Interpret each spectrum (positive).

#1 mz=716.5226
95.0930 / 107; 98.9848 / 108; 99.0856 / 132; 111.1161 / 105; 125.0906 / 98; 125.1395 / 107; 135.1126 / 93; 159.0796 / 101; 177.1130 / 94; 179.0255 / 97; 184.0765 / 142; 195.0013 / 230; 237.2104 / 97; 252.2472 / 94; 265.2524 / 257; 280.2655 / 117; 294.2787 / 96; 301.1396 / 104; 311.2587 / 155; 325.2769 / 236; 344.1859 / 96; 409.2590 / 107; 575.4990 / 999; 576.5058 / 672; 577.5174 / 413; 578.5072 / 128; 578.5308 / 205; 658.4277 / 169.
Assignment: Ion formula C39H75NO8P+; adduct and structure open. Likely class: Glycerophospholipids. Confidence 0.98. RT 544 s.
Peak assignments: 311.2587 C19H35O3+; 301.1396 C11H26O7P+; 294.2787 C19H36NO+; 280.2655 C18H34NO+; 265.2524 C18H33O+; 184.0765 C12H10NO+; 159.0796 C11H11O+; 111.1161 C8H15+; 98.9848 H4O4P+

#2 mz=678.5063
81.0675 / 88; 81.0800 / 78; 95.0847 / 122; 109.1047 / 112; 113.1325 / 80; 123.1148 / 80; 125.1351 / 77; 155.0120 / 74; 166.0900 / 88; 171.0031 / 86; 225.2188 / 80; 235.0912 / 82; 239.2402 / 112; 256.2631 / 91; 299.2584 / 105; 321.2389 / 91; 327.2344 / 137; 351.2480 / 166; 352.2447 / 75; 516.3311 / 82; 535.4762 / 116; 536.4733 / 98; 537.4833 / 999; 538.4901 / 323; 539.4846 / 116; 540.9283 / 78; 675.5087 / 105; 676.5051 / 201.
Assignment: Fragments are those of a phosphatidylethanolamine. Mass fits PE 31:0, C36H72NO8P, as [M+H]+. RT 532 s.
Peak assignments: 535.4762 C34H63O4+ loss of C2H10NO4P; 327.2344 C22H31O2+; 321.2389 C20H33O3+; 299.2584 C18H35O3+; 256.2631 C16H34NO+; 225.2188 C15H29O+; 113.1325 C8H17+; 95.0847 C7H11+

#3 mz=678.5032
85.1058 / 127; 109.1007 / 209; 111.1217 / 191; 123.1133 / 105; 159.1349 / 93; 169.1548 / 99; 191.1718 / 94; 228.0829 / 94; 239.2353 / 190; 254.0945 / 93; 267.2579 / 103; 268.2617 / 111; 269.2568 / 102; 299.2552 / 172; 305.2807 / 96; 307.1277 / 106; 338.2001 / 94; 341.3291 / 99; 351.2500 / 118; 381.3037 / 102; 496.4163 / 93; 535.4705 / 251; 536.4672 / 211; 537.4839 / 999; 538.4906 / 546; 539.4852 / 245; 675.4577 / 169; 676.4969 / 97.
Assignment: Fragments are those of a phosphatidylethanolamine. Mass fits PE 31:0, C36H72NO8P, as [M+H]+. RT 533 s.
Peak assignments: 536.4672 C33H62NO4+ loss of C3H11O4P; 381.3037 C23H41O4+; 351.2500 C21H35O4+; 305.2807 C21H37O+; 299.2552 C18H35O3+; 268.2617 C17H34NO+; 239.2353 C16H31O+; 109.1007 C8H13+

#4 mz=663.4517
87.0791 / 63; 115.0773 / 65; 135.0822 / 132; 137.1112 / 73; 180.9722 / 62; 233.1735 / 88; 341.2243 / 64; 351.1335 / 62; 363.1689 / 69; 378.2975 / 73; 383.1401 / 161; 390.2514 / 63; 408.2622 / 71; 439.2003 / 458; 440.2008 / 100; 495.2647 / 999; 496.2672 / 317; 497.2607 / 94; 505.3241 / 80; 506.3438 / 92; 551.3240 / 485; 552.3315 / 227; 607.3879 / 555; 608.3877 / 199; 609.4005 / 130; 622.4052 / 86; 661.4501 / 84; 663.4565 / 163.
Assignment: Ion formula C42H64O4P+; adduct and structure open. Likely class: Organic phosphoric acids and derivatives. Confidence 0.99. RT 695 s.
Peak assignments: 609.4005 C38H58O4P+ loss of C4H6; 607.3879 C38H56O4P+ loss of C4H8; 551.3240 C34H48O4P+ loss of C8H16; 495.2647 C30H40O4P+ loss of C12H24; 439.2003 C26H32O4P+; 383.1401 C22H24O4P+; 363.1689 C20H28O4P+; 135.0822 C9H11O+; 87.0791 C5H11O+

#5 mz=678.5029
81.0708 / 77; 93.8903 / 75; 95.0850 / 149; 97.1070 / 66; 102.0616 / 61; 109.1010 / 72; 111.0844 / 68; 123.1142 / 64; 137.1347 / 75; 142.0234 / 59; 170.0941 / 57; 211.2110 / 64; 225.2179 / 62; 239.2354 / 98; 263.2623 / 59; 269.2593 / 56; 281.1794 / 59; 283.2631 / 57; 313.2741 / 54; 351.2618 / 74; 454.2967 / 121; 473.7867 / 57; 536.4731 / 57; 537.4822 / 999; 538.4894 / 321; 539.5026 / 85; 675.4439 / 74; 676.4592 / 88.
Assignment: PE 31:0, C36H72NO8P, [M+H]+; phosphatidylethanolamine by its class-specific fragments. RT 596 s.
Peak assignments: 539.5026 C34H67O4+ loss of C2H6NO4P; 454.2967 C21H45NO7P+; 313.2741 C19H37O3+; 283.2631 C18H35O2+; 239.2354 C16H31O+; 170.0941 C5H17NO3P+; 109.1010 C8H13+; 95.0850 C7H11+; 81.0708 C6H9+

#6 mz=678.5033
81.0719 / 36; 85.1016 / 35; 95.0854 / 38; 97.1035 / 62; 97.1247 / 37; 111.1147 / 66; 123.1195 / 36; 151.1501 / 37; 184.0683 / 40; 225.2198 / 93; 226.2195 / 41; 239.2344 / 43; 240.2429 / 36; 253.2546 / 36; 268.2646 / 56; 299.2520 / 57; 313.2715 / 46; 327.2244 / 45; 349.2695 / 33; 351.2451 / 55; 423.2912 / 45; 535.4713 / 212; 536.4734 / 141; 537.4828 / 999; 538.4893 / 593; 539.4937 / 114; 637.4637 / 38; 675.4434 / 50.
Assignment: Lipid: PE 31:0 (C36H72NO8P, [M+H]+). RT 564 s.
Peak assignments: 535.4713 C34H63O4+ loss of C2H10NO4P; 313.2715 C19H37O3+; 268.2646 C17H34NO+; 239.2344 C16H31O+; 225.2198 C15H29O+

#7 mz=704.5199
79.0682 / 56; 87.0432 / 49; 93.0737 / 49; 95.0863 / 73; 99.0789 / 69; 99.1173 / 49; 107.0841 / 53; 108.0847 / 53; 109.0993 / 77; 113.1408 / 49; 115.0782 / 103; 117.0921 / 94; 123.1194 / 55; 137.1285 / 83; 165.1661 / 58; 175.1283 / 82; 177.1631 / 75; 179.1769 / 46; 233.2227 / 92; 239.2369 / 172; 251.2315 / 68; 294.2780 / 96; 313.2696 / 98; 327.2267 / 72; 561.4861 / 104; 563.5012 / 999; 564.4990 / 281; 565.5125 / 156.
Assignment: [M+H]+ of PE 33:1, C38H74NO8P (rule-based lipid annotation). RT 551 s.
Peak assignments: 564.4990 C35H66NO4+ loss of C3H9O4P; 563.5012 C36H67O4+ loss of C2H8NO4P; 294.2780 C19H36NO+; 239.2369 C16H31O+; 177.1631 C13H21+; 117.0921 C6H13O2+; 107.0841 C8H11+; 99.1173 C7H15+; 99.0789 C6H11O+; 95.0863 C7H11+; 87.0432 C4H7O2+

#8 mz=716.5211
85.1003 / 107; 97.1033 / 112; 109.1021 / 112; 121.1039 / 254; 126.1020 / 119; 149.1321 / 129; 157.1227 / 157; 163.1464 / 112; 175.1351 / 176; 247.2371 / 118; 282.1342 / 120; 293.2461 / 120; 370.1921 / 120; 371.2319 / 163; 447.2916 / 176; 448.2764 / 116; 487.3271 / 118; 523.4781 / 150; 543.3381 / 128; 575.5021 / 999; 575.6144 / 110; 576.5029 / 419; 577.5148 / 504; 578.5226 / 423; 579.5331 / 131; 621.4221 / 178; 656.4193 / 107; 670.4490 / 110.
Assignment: Lipid: PE 34:2 (C39H74NO8P, [M+H]+). RT 549 s.
Peak assignments: 621.4221 C36H62O6P+ loss of C3H13NO2; 575.5021 C37H67O4+ loss of C2H8NO4P; 523.4781 C33H63O4+ loss of C6H12NO4P; 371.2319 C20H36O4P+; 293.2461 C19H33O2+; 282.1342 C14H20NO5+; 163.1464 C12H19+; 157.1227 C9H17O2+; 149.1321 C11H17+; 109.1021 C8H13+; 85.1003 C6H13+

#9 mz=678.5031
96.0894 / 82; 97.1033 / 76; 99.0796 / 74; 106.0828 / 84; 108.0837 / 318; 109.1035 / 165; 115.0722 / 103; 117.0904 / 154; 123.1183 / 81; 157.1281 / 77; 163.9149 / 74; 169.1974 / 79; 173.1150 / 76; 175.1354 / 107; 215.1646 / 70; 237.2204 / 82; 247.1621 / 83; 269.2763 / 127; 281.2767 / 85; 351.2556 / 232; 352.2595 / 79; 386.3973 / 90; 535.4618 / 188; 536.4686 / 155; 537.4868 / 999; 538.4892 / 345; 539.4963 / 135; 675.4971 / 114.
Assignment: [M+H]+ of PE 31:0, C36H72NO8P (rule-based lipid annotation). RT 537 s.
Peak assignments: 537.4868 C34H65O4+ loss of C2H8NO4P; 536.4686 C33H62NO4+ loss of C3H11O4P; 386.3973 C24H52NO2+; 351.2556 C21H35O4+; 237.2204 C16H29O+; 215.1646 C12H23O3+; 123.1183 C9H15+; 117.0904 C6H13O2+; 99.0796 C6H11O+

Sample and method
Source given for the study: environmental samples
Acquired on: maXis
Preparation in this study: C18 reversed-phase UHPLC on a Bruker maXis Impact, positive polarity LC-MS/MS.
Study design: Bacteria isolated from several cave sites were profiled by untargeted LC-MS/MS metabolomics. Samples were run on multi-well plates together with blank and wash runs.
Material: bacterial isolate
Setting: cave
Project: Cave Bacteria Metabolic Profiling
Repository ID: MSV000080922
